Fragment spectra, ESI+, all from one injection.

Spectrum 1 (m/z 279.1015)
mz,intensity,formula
279.1002,227,precursor
262.0705,150,
216.0738,220,C8H12N2O5+•
151.0649,134,
150.0583,999,C5H12NO2S+ (loss of C5H7NO3)
133.0331,330,C5H9O2S+ (loss of C5H10N2O3)
130.0516,109,
121.0653,174,
104.0540,334,C4H10NS+ (loss of C6H9NO5)
84.0444,302,C4H6NO+ (loss of C6H13NO4S)
Call: C10H18N2O5S, [M+H]+: gamma-Glutamylmethionine or an isomer (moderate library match). C(N)(CCC(O)=NC(CCSC)C(=O)O)C(=O)O. Class: Carboxylic acids and derivatives. RT 53 s.

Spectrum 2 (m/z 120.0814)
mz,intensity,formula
120.0812,999,precursor
107.0369,15,
106.0405,18,
104.0557,24,
103.0539,123,C8H7+ (loss of NH3)
102.0521,27,
98.0126,15,
95.0479,12,
93.0692,12,C7H9+ (loss of HCN)
91.0532,25,
Call: Composition C8H10N+; not identified further. RT 56 s.

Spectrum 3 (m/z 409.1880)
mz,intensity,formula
205.0987,599,C11H13N2O2+
189.0754,107,
188.0718,999,C11H10NO2+
170.0616,49,C11H8NO+
159.0925,86,C10H11N2+
146.0610,373,C9H8NO+
144.0806,84,C10H10N+
143.0726,73,
132.0805,47,C9H10N+
118.0655,130,C8H8N+
Call: Composition C22H25N4O4+; not identified further. Class: Indoles and derivatives. RT 148 s.

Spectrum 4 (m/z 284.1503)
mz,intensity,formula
284.1515,55,precursor
267.1441,186,
266.1392,999,C14H20NO4+ (loss of H2O)
248.1319,36,
122.0684,45,
121.0654,383,C8H9O+ (loss of C6H13NO4)
91.0543,20,
Call: Ion C14H22NO5+, likely [M+H]+ of C14H21NO5; structure open. RT 121 s.

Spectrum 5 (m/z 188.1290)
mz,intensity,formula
188.1284,203,precursor
170.1279,82,
143.1227,45,
142.1239,999,C8H16NO+ (loss of CH2O2)
142.0877,67,C7H12NO2+ (loss of C2H6O)
142.0135,55,
126.0610,55,
105.9364,55,
86.0961,105,C5H12N+ (loss of C4H6O3)
82.0654,45,C5H8N+ (loss of C4H10O3)
Call: Ion C9H18NO3+, likely [M+H]+ of C9H17NO3; structure open. Class: Carboxylic acids and derivatives. RT 46 s.

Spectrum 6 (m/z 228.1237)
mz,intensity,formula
177.0554,180,
159.9686,122,
150.0643,148,
149.0602,999,C9H9O2+ (loss of C2H9NO2)
144.9751,112,
114.9474,118,
106.0369,141,
105.0336,594,C7H5O+ (loss of C4H13NO3)
99.0432,129,
77.0387,165,C6H5+ (loss of C5H13NO4)
Call: Composition C11H18NO4+; not identified further. RT 62 s.
Possible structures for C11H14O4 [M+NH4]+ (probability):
- 2-(2-Hydroxyethoxy)ethyl benzoate, O=C(OCCOCCO)c1ccccc1 14%
- not listed 86%

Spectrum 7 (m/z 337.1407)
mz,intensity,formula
319.1312,629,C16H19N2O5+ (loss of H2O)
302.1041,605,C16H16NO5+ (loss of H2O + NH3)
246.1126,379,C14H16NO3+ (loss of C2H5NO3)
229.0982,999,C13H13N2O2+ (loss of C3H8O4)
188.0694,936,
156.0803,432,
146.0607,924,C9H8NO+ (loss of C7H13NO5)
144.0816,341,C10H10N+ (loss of C6H11NO6)
130.0653,448,C9H8N+
118.0650,493,C8H8N+
Call: Ion C16H21N2O6+, likely [M+H]+ of C16H20N2O6; structure open. RT 155 s.
Possible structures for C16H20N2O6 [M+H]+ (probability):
- NC(Cc1cn(C2OCC(O)C(O)C2O)c2ccccc12)C(=O)O 8%
- NC(Cc1c(C2OCC(O)C(O)C2O)[nH]c2ccccc12)C(=O)O 8%
- NC(Cc1cn(C2OC(CO)C(O)C2O)c2ccccc12)C(=O)O (in silico) 5%
- O=C(O)C1Cc2c([nH]c3ccccc23)C(C(O)C(O)C(O)CO)N1 5%
- not listed 74%

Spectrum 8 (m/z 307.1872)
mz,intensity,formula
307.1880,450,precursor
289.1786,352,
271.1673,297,C13H23N2O4+ (loss of 2 H2O)
253.1547,297,C13H21N2O3+ (loss of 3 H2O)
223.1454,999,C12H19N2O2+ (loss of CH8O4)
164.1070,220,C10H14NO+ (loss of C3H13NO5)
132.1040,571,
126.0917,315,C7H12NO+ (loss of C6H15NO5)
86.0963,449,C5H12N+
84.0808,382,C5H10N+
Call: Ion C13H27N2O6+, likely [M+H]+ of C13H26N2O6; structure open. Class: Organooxygen compounds. RT 31 s.
Possible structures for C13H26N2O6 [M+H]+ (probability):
- CC(=O)NCCCCCNCC(=O)C(O)C(O)C(O)CO (in silico) 18%
- CC(=O)NCCCCCNCC1(O)OC(CO)C(O)C1O (in silico) 3%
- not listed 79%

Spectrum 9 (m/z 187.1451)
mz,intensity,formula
187.1453,936,precursor
169.1351,46,C9H17N2O+ (loss of H2O)
146.1368,62,
146.0611,157,
145.1342,999,C7H17N2O+ (loss of C2H2O)
144.0820,69,
129.1110,41,
128.1078,589,C7H14NO+ (loss of C2H5NO)
118.0649,135,
86.0963,676,C5H12N+ (loss of C4H7NO2)
Call: [M+H]+, C9H18N2O2, CC(=O)NCCCCCNC(C)=O, N-(5-acetamidopentyl)acetamide [level 2] Isomers are not excluded. (Carboxylic acids and derivatives). RT 153 s.

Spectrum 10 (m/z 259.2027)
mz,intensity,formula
259.2038,594,precursor
243.1845,91,
242.1760,399,C13H24NO3+ (loss of NH3)
241.1953,95,
189.1270,131,
145.0986,122,C6H13N2O2+ (loss of C7H14O)
128.0708,999,C6H10NO2+ (loss of C7H17NO)
116.0709,77,C5H10NO2+ (loss of C8H17NO)
86.0977,158,C5H12N+ (loss of C8H15NO3)
84.0801,116,C5H10N+ (loss of C8H17NO3)
Call: Ion C13H27N2O3+, likely [M+H]+ of C13H26N2O3; structure open. RT 151 s.

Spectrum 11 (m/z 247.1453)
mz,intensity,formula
247.1438,90,precursor
228.1604,80,
189.0745,87,
188.0716,999,C11H10NO2+ (loss of C3H9N)
170.0617,92,
147.0645,100,
146.0613,781,C9H8NO+ (loss of C5H11NO)
144.0811,259,C10H10N+ (loss of C4H9NO2)
143.0728,182,C10H9N+•
118.0657,420,C8H8N+ (loss of C6H11NO2)
Call: Composition C14H19N2O2+; not identified further. Class: Carboxylic acids and derivatives. RT 159 s.

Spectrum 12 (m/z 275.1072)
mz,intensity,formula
275.1079,510,precursor
259.1028,58,
258.0986,53,
257.0958,342,C11H17N2O3S+ (loss of H2O)
170.0841,99,
156.0506,77,
132.0478,335,C5H10NOS+ (loss of C6H9NO3)
117.0731,54,
116.0704,621,C5H10NO2+ (loss of C6H9NO2S)
114.0375,999,C5H8NS+ (loss of C6H11NO4)
Call: Ion C11H19N2O4S+, likely [M+H]+ of C11H18N2O4S; structure open. Class: Carboxylic acids and derivatives. RT 155 s.

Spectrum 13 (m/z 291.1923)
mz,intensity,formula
291.1919,68,precursor
276.1460,83,
273.1839,44,
258.1352,46,
238.1642,171,
237.1618,999,C13H21N2O2+ (loss of 3 H2O)
178.1236,104,C11H16NO+ (loss of C2H11NO4)
145.1345,54,C7H17N2O+ (loss of C6H10O4)
128.1061,45,
86.0965,58,C5H12N+
Call: Ion C13H27N2O5+, likely [M+H]+ of C13H26N2O5; structure open. RT 70 s.

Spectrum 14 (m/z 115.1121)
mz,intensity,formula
115.1110,733,precursor
113.0353,160,
97.1021,999,C7H13+ (loss of H2O)
97.0650,125,
97.0274,156,
96.0798,106,
94.0283,163,
90.9464,133,
86.0613,144,
Call: Ion C7H15O+, likely [M+H]+ of C7H14O; structure open. RT 157 s.
Possible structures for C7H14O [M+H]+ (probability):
- 2-ethyl-2-methylcyclobutan-1-ol, CCC1(C)CCC1O 27%
- 2-methylcyclohexan-1-ol, CC1CCCCC1O 18%
- 2,2,3,4-tetramethyloxetane, CC1OC(C)(C)C1C 8%
- not listed 47%

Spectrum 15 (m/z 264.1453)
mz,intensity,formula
264.1458,104,precursor
247.1386,116,
246.1351,999,C11H20NO5+ (loss of H2O)
228.1250,241,C11H18NO4+ (loss of 2 H2O)
218.1415,87,
210.1151,41,
200.1293,257,C10H18NO3+ (loss of CH2O2 + H2O)
182.1189,57,C10H16NO2+ (loss of CH6O4)
132.1031,142,C6H14NO2+ (loss of C5H8O4)
86.0961,105,C5H12N+ (loss of C6H10O6)
Call: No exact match. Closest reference: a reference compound, CC(C)CC(NC(C=O)C(O)C(O)C(O)CO)C(=O)O ([M+H]+ 294.1547), shifted by -30.0106 (-CH2O). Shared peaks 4, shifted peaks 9. Ion C11H22NO6+, neutral C11H21NO6. The scaffold is a hypothesis. RT 36 s.

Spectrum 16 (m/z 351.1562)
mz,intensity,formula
333.1487,987,
316.1185,759,C17H18NO5+ (loss of H2O + NH3)
229.0974,999,C13H13N2O2+ (loss of C4H10O4)
202.0753,462,C11H10N2O2+•
188.0715,916,C11H10NO2+ (loss of C6H13NO4)
146.0610,818,C9H8NO+
144.0804,782,C10H10N+
130.0652,453,C9H8N+
118.0662,540,C8H8N+
86.0961,454,C5H12N+
Call: Ion C17H23N2O6+, likely [M+H]+ of C17H22N2O6; structure open. RT 160 s.

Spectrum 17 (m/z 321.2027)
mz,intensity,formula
321.2051,570,precursor
304.1945,99,
303.1939,267,C14H27N2O5+ (loss of H2O)
285.1849,194,
267.1716,292,C14H23N2O3+ (loss of 3 H2O)
237.1616,999,C13H21N2O2+ (loss of CH8O4)
164.1091,129,
142.1236,113,C8H16NO+ (loss of C6H13NO5)
98.0981,119,
84.0810,326,C5H10N+
Call: Ion C14H29N2O6+, likely [M+H]+ of C14H28N2O6; structure open. RT 44 s.
Possible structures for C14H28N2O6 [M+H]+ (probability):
- CCC(=O)NCCCCCNCC(=O)C(O)C(O)C(O)CO (in silico) 20%
- not listed 80%

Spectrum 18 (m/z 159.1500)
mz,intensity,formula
159.1501,999,precursor
143.1250,21,
142.1229,232,C8H16NO+ (loss of NH3)
141.9585,11,
113.9628,11,
103.1245,12,
97.9686,12,
87.1065,12,
86.0966,385,C5H12N+ (loss of C3H7NO)
86.0612,31,C4H8NO+ (loss of C4H11N)
Call: C3:0 Cadaverine, CCC(=O)NCCCCCN; C8H18N2O, [M+H]+. No standard was run. Class: Carboxylic acids and derivatives. RT 35 s.
Possible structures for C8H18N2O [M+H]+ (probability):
- C3:0 Cadaverine, CCC(=O)NCCCCCN 96%
- not listed 4%

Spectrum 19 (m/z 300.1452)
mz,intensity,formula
300.1462,145,precursor
283.1379,189,
282.1349,956,C14H20NO5+ (loss of H2O)
264.1243,39,
162.0763,39,
150.0924,41,C9H12NO+ (loss of C5H10O5)
122.0676,78,
121.0654,999,C8H9O+ (loss of C6H13NO5)
93.0697,55,C7H9+
91.0530,38,
Call: Ion C14H22NO6+, likely [M+H]+ of C14H21NO6; structure open. RT 36 s.
Possible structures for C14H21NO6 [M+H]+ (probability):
- Oc1ccc(CCNCC2(O)OCC(O)C(O)C2O)cc1 (in silico) 6%
- OCC1OC(O)(CNCCc2ccc(O)cc2)C(O)C1O (in silico) 5%
- not listed 89%

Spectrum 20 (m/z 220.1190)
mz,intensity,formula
220.1195,999,precursor
202.1082,490,C9H16NO4+ (loss of H2O)
184.0982,223,C9H14NO3+ (loss of 2 H2O)
124.0770,82,C7H10NO+ (loss of C2H8O4)
120.0800,49,
116.0353,73,C4H6NO3+ (loss of C5H12O2)
103.0737,53,
98.0241,69,C4H4NO2+ (loss of C5H14O3)
91.0578,77,
90.0550,528,C3H8NO2+ (loss of C6H10O3)
Call: Tentative: pantothenic acid (C9H17NO5, [M+H]+), CC(C)(CO)C(O)C(=O)NCCC(=O)O, or a close isomer. Class: Organic oxygen compounds / Organooxygen compounds. RT 144 s.

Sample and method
Source: Homo sapiens
MS platform: maXis
Treatment: antibiotic use: <6 months
Material: stool
Clinical group: rotavirus vaccine responder
Extract: 90% ethanol
Cesarean delivery: No
Dataset: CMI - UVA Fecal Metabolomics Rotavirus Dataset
